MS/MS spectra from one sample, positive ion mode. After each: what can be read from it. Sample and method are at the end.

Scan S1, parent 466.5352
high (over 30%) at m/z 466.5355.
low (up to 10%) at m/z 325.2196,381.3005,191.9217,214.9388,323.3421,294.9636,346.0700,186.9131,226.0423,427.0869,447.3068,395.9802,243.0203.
No annotation. Elutes at 562 s.

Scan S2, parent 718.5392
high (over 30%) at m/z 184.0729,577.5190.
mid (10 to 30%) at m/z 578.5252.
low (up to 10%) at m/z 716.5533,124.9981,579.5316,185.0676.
The ion is C39H77NO8P+. Elutes at 571 s.
Peaks:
184.0729 C5H15NO4P+
577.5190 C37H69O4+
579.5316 C37H71O4+

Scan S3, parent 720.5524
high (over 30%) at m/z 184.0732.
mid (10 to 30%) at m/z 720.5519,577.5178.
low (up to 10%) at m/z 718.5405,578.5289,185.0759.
PC 31:0, C39H78NO8P, [M+H]+; phosphatidylcholine by its class-specific fragments. Elutes at 573 s.
Peaks:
184.0732 C5H15NO4P+
577.5178 C37H69O4+
720.5519 precursor

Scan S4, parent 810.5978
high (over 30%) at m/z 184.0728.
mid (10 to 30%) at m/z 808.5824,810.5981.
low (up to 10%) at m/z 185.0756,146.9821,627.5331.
Ion C46H85NO8P+, likely [M+H]+ of C46H84NO8P; structure open. Elutes at 590 s.
Peaks:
184.0728 C5H15NO4P+
627.5331 C41H71O4+
810.5981 precursor

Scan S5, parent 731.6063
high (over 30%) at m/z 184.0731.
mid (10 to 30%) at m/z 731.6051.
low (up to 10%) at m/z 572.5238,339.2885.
Level 3: SM 36:1;O2 | C41H83N2O6P | [M+H]+. Elutes at 594 s.
Peaks:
184.0731 C5H15NO4P+
339.2885 C21H39O3+
731.6051 precursor

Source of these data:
Organism: Mus musculus
Acquired on: maXis
Run details: health: autism spectrum disorder model
Study: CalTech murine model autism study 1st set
